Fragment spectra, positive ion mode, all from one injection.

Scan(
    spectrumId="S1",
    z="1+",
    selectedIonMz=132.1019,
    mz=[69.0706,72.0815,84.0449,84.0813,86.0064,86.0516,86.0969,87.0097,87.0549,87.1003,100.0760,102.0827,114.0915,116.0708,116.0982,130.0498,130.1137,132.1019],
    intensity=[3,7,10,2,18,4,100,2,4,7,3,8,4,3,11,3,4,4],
    annotation=["","C4H10N+","C4H6NO+","","","","C5H12N+","","","","","","C6H12NO+","","","","","C6H14NO2+ precursor"]
)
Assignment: The ion is C6H14NO2+. Retention time: 11.6 min. Collision energy 30.
Chance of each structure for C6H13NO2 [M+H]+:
  0.07 Isoleucine, CCC(C)C(N)C(=O)O
  0.05 2-(propylamino)propanoic acid, CCCNC(C)C(=O)O
  0.04 Leucine, CC(C)CC(N)C(=O)O
  0.84 not listed

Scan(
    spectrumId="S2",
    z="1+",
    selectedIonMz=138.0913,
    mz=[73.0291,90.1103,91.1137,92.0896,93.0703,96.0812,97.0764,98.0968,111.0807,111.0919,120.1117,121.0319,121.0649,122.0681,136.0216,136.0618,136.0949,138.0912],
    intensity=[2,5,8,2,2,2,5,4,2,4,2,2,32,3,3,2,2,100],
    annotation=["","","","","C7H9+","C6H10N+","","","C7H11O+","","","","C8H9O+","","","","","C8H12NO+ precursor"]
)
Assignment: The ion is C8H12NO+. Retention time: 11.7 min. Collision energy 30.
Chance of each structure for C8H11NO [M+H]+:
  0.28 Tyramine, NCCc1ccc(O)cc1
  0.72 not listed

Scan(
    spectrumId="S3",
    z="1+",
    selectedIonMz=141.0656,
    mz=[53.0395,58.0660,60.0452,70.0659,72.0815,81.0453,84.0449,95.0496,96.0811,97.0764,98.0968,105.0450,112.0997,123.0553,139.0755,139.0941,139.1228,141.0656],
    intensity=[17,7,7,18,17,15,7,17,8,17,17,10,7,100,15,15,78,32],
    annotation=["C4H5+","C3H8N+","C2H6NO+","C4H8N+","","C4H5N2+","C4H6NO+","","","C5H9N2+","","C6H5N2+","","C6H7N2O+","","","","C6H9N2O2+ precursor"]
)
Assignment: Ion C6H9N2O2+, likely [M+H]+ of C6H8N2O2; structure open. Retention time: 11.6 min. Collision energy 30.
Chance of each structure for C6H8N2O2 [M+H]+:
  0.19 imidazole propionate, O=C(O)CCc1c[nH]cn1
  0.81 not listed

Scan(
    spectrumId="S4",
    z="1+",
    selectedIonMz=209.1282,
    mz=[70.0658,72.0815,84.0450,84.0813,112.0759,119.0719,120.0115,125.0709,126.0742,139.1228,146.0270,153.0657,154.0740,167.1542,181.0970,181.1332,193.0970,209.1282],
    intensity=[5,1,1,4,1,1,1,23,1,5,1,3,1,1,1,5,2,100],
    annotation=["C4H8N+","C4H10N+","C4H6NO+","C5H10N+","C6H10NO+","","","C6H9N2O+","","C8H15N2+","","C7H9N2O2+","","","C9H13N2O2+","C10H17N2O+","C10H13N2O2+","C11H17N2O2+ precursor"]
)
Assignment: The ion is C11H17N2O2+. Class: Carboxylic acids and derivatives. Retention time: 11.8 min. Collision energy 30.

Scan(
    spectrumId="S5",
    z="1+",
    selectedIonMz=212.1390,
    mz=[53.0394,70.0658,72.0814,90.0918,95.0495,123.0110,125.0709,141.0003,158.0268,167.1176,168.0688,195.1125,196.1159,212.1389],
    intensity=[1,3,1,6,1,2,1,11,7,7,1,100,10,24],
    annotation=["","","","C4H12NO+","","","","","","C9H15N2O+","","C10H15N2O2+","","C10H18N3O2+ precursor"]
)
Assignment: The ion is C10H18N3O2+. Retention time: 11.6 min. Collision energy 30.
Chance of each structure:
  0.34 NCCCC1NC(=O)C2CCCN2C1=O as [M+H]+
  0.07 O=C1C2CCCN2C(=O)C2CCCN12 as [M+NH4]+
  0.59 not listed

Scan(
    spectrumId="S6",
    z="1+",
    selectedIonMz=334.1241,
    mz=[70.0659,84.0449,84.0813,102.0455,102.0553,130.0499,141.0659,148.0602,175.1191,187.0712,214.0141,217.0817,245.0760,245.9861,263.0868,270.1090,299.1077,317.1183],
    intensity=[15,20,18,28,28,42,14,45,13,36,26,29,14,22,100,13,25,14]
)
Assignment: Unknown. Retention time: 11.9 min. Collision energy 30.

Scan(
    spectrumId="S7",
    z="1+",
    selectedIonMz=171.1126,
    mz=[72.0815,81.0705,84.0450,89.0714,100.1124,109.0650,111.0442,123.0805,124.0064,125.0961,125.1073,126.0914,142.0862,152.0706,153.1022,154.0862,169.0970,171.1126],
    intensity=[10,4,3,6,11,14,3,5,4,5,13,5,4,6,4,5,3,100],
    annotation=["C4H10N+","C6H9+","C4H6NO+","C3H9N2O+","C6H14N+","C7H9O+","C6H7O2+","","","","C7H13N2+","C7H12NO+","C7H12NO2+","","C8H13N2O+","C8H12NO2+","","C8H15N2O2+ precursor"]
)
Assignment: The ion is C8H15N2O2+. Retention time: 11.6 min. Collision energy 30.

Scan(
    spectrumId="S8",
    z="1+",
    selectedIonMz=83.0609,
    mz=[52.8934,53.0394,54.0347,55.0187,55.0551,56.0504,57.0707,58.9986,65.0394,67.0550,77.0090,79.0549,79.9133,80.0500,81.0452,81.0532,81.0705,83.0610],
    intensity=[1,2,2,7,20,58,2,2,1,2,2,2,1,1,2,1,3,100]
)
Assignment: No confident match or formula. Retention time: 11.9 min. Collision energy 30.

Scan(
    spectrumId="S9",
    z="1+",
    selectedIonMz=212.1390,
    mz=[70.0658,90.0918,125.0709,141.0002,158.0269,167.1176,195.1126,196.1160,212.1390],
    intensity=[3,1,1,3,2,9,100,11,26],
    annotation=["","","","","","C9H15N2O+","C10H15N2O2+","","C10H18N3O2+ precursor"]
)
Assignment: The ion is C10H18N3O2+. Class: Carboxylic acids and derivatives. Retention time: 11.8 min. Collision energy 30.

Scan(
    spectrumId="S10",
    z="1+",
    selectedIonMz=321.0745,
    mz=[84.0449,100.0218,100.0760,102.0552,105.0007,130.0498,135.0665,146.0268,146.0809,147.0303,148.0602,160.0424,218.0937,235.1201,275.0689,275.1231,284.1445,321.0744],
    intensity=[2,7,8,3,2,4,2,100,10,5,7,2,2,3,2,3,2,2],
    annotation=["","C4H6NS+","C5H10NO+","","","","","C5H8NO2S+","C6H12NO3+","","C5H10NO4+","","","","","","","C11H17N2O7S+ precursor"]
)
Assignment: Ion C11H17N2O7S+, likely [M+H]+ of C11H16N2O7S; structure open. Class: Carboxylic acids and derivatives. Retention time: 11.6 min. Collision energy 30.
Chance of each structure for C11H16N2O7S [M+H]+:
  0.11 CC1(C(=O)NC(CCC(=O)O)C(=O)O)NC(C(=O)O)CS1 (in silico)
  0.06 O=C(O)CCC(NC(=O)C1CSCC(C(=O)O)N1)C(=O)O (in silico)
  0.83 not listed

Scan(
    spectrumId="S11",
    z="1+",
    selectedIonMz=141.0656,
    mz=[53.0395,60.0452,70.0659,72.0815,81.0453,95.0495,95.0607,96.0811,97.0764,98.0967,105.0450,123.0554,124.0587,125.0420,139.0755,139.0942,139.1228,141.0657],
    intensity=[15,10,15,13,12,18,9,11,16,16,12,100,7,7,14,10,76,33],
    annotation=["C4H5+","C2H6NO+","C4H8N+","","C4H5N2+","","C5H7N2+","","C5H9N2+","","C6H5N2+","C6H7N2O+","","","","","","C6H9N2O2+ precursor"]
)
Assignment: Ion C6H9N2O2+, likely [M+H]+ of C6H8N2O2; structure open. Retention time: 11.7 min. Collision energy 30.
Chance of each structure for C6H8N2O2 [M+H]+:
  0.19 imidazole propionate, O=C(O)CCc1c[nH]cn1
  0.81 not listed

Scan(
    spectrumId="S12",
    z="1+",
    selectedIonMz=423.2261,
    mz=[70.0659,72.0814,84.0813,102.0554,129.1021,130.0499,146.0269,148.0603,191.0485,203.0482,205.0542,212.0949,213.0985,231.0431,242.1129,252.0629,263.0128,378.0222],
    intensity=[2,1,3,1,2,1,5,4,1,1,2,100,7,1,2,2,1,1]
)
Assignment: Unknown. Retention time: 11.7 min. Collision energy 30.

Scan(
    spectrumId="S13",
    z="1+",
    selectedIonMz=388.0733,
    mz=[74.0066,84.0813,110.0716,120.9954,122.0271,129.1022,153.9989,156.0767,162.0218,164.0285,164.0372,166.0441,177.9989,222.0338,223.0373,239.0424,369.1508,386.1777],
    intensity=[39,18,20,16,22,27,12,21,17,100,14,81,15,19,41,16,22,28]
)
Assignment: Unknown. Retention time: 11.6 min. Collision energy 30.

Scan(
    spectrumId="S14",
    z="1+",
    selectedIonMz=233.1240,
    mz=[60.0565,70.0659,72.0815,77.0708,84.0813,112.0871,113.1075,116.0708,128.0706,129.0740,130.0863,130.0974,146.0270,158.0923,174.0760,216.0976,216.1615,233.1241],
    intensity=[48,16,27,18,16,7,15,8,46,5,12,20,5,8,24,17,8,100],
    annotation=["","C4H8N+","C4H10N+","C2H9N2O+","C5H10N+","C5H10N3+","C6H13N2+","C5H10NO2+","C6H10NO2+","","C6H12NO2+","C5H12N3O+","","C6H12N3O2+","C7H12NO4+","C8H14N3O4+","","C8H17N4O4+ precursor"]
)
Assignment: Ion C8H17N4O4+, likely [M+H]+ of C8H16N4O4; structure open. Class: Carboxylic acids and derivatives. Retention time: 11.7 min. Collision energy 30.
Chance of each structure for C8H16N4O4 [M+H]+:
  0.13 5-carbamimidamido-2-(carboxymethylamino)pentanoic acid, N=C(N)NCCCC(NCC(=O)O)C(=O)O
  0.87 not listed

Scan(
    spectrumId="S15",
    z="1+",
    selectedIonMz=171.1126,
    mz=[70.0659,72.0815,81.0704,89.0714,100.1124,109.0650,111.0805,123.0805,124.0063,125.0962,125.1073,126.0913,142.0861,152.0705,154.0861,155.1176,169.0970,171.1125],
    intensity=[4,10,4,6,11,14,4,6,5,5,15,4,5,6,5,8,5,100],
    annotation=["C4H8N+","C4H10N+","C6H9+","C3H9N2O+","C6H14N+","C7H9O+","C7H11O+","","","","C7H13N2+","C7H12NO+","C7H12NO2+","","C8H12NO2+","","","C8H15N2O2+ precursor"]
)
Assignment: Ion C8H15N2O2+, likely [M+H]+ of C8H14N2O2; structure open. Retention time: 11.8 min. Collision energy 30.
Chance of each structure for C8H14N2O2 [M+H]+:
  0.16 2-methyl-5-propan-2-yl-2,5-dihydropyrazine-3,6-diol, CC1N=C(O)C(C(C)C)N=C1O
  0.03 1,5-diazecane-2,6-dione, O=C1CCCCNC(=O)CCN1
  0.81 not listed

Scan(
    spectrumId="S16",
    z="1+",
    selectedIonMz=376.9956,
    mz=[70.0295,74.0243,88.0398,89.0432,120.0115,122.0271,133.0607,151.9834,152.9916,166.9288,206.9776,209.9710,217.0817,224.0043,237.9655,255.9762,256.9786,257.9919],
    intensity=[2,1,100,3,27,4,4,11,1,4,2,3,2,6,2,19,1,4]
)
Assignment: No annotation. Retention time: 11.7 min. Collision energy 30.

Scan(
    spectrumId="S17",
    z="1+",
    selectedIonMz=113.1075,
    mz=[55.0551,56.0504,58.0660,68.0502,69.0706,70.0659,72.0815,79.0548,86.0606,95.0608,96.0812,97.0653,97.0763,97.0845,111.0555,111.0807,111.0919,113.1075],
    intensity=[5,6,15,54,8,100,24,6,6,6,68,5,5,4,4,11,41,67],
    annotation=["C4H7+","C3H6N+","C3H8N+","C4H6N+","C5H9+","C4H8N+","C4H10N+","","","","C6H10N+","","C5H9N2+","","","","","C6H13N2+ precursor"]
)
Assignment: The ion is C6H13N2+. Retention time: 11.7 min. Collision energy 30.

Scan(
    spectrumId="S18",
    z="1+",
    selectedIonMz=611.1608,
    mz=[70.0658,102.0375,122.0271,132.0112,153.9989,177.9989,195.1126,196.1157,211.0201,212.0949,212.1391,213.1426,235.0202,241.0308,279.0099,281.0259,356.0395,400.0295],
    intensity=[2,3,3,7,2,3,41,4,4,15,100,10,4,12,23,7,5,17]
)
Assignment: Unassigned. Retention time: 11.9 min. Collision energy 30.

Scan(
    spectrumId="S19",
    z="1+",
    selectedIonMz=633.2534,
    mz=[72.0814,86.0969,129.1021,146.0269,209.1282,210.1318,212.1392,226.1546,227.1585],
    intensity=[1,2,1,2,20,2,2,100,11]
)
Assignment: No annotation. Retention time: 11.7 min. Collision energy 30.

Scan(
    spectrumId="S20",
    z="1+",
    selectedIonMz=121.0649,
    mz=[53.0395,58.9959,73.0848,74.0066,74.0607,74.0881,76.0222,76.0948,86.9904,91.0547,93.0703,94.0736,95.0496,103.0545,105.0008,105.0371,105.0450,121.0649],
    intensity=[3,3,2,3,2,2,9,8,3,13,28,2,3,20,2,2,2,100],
    annotation=["C4H5+","","","","","","","","","C7H7+","C7H9+","","C6H7O+","C8H7+","","","","C8H9O+ precursor"]
)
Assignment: The ion is C8H9O+. Retention time: 11.9 min. Collision energy 30.

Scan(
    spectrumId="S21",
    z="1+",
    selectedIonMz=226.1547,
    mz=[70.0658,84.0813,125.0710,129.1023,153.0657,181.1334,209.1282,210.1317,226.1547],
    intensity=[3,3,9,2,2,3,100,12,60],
    annotation=["","","C6H9N2O+","","","","C11H17N2O2+","","C11H20N3O2+ precursor"]
)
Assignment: Ion C11H20N3O2+, likely [M+H]+ of C11H19N3O2; structure open. Class: Carboxylic acids and derivatives. Retention time: 11.9 min. Collision energy 30.
Chance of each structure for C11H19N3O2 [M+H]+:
  0.40 NCCCCC1NC(=O)C2CCCN2C1=O
  0.60 not listed

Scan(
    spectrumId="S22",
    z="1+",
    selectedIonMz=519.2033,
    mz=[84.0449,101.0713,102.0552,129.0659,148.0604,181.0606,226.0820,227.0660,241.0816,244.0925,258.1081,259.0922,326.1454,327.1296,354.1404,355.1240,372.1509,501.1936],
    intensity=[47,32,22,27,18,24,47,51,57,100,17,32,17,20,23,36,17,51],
    annotation=["C4H6NO+","C4H9N2O+","C4H8NO2+","C5H9N2O2+","C5H10NO4+","C8H9N2O3+","C9H12N3O4+","C9H11N2O5+","C10H13N2O5+","C9H14N3O5+","C10H16N3O5+","C10H15N2O6+","","","","","","C19H29N6O10+"]
)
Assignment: Ion C19H31N6O11+, likely [M+H]+ of C19H30N6O11; structure open. Retention time: 11.7 min. Collision energy 30.

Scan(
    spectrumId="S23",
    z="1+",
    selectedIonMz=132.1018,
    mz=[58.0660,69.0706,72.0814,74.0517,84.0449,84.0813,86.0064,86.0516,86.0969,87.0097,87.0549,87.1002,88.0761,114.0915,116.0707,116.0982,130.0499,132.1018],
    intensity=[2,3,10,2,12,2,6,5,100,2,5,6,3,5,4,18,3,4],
    annotation=["","","C4H10N+","","C4H6NO+","","","","C5H12N+","","","","","C6H12NO+","","","","C6H14NO2+ precursor"]
)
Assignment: Ion C6H14NO2+, likely [M+H]+ of C6H13NO2; structure open. Retention time: 11.8 min. Collision energy 30.
Chance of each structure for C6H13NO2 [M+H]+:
  0.29 Leucine, CC(C)CC(N)C(=O)O
  0.10 Isoleucine, CCC(C)C(N)C(=O)O
  0.61 not listed

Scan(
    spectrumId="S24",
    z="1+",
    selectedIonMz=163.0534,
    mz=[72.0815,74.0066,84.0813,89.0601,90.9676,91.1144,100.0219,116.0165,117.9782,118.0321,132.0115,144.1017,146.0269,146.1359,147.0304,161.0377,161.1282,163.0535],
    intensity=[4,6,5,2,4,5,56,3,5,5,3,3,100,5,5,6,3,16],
    annotation=["C4H10N+","C2H4NS+","C5H10N+","","","","C4H6NS+","","","C4H8NOS+","","","C5H8NO2S+","","","","","C5H11N2O2S+ precursor"]
)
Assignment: The ion is C5H11N2O2S+. Class: Carboxylic acids and derivatives. Retention time: 11.6 min. Collision energy 30.
Chance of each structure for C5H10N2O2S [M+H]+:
  0.18 2-amino-3-(2-iminoethylsulfanyl)propanoic acid, N=CCSCC(N)C(=O)O
  0.12 NCC1NC(C(=O)O)CS1 (in silico)
  0.70 not listed

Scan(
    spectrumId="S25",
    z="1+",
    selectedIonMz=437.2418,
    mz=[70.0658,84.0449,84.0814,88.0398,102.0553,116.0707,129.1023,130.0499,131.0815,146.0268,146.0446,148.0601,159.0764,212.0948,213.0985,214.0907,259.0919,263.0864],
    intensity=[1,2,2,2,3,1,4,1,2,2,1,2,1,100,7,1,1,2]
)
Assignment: No confident match or formula. Retention time: 11.8 min. Collision energy 30.

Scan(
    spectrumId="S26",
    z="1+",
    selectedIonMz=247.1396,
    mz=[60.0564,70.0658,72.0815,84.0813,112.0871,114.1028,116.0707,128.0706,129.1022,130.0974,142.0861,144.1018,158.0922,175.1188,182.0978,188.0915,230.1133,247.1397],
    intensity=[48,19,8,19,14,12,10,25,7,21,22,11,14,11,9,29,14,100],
    annotation=["","C4H8N+","C4H10N+","C5H10N+","C5H10N3+","C5H12N3+","C5H10NO2+","C6H10NO2+","C6H13N2O+","C5H12N3O+","C7H12NO2+","C7H14NO2+","C6H12N3O2+","C6H15N4O2+","","C8H14NO4+","C9H16N3O4+","C9H19N4O4+ precursor"]
)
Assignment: Ion C9H19N4O4+, likely [M+H]+ of C9H18N4O4; structure open. Class: Carboxylic acids and derivatives. Retention time: 11.5 min. Collision energy 30.

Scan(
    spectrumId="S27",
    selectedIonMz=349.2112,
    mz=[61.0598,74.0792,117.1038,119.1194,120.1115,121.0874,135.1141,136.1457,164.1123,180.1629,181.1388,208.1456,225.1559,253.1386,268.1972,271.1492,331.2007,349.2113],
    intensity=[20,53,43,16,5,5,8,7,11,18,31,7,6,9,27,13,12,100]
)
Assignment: Unknown. Retention time: 11.8 min. Collision energy 30.

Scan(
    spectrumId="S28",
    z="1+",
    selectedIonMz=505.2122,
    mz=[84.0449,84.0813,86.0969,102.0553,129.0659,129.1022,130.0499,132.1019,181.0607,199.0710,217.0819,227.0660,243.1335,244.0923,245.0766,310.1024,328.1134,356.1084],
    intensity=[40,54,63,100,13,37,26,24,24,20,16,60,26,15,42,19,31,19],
    annotation=["C4H6NO+","C5H10N+","C5H12N+","C4H8NO2+","C5H9N2O2+","C6H13N2O+","C5H8NO3+","C6H14NO2+","C8H9N2O3+","C8H11N2O4+","C8H13N2O5+","C9H11N2O5+","C11H19N2O4+","C9H14N3O5+","C9H13N2O6+","C13H16N3O6+","C13H18N3O7+","C14H18N3O8+"]
)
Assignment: Ion C20H33N4O11+, likely [M+H]+ of C20H32N4O11; structure open. Class: Polypeptides. Retention time: 11.6 min. Collision energy 30.

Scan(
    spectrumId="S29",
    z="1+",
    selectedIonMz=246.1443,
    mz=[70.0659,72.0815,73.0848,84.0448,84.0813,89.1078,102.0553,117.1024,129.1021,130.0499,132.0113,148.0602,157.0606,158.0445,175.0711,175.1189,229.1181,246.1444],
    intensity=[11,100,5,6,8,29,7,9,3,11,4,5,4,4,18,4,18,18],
    annotation=["C4H8N+","C4H10N+","","C4H6NO+","C5H10N+","C4H13N2+","C4H8NO2+","C5H13N2O+","","C5H8NO3+","","C5H10NO4+","C6H9N2O3+","C6H8NO4+","C6H11N2O4+","","C10H17N2O4+","C10H20N3O4+ precursor"]
)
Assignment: Ion C10H20N3O4+, likely [M+H]+ of C10H19N3O4; structure open. Class: Carboxylic acids and derivatives. Retention time: 11.9 min. Collision energy 30.

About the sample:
Source: Mus musculus gut microbiota
Mass spectrometer: Thermo Q Exactive Orbitrap
Run details: method: HILIC positive mode; treatment: 13C-inulin; time: 24 h; material: culture medium of fecal microbiota; dose: 4 g/L; matrix: Media
Project: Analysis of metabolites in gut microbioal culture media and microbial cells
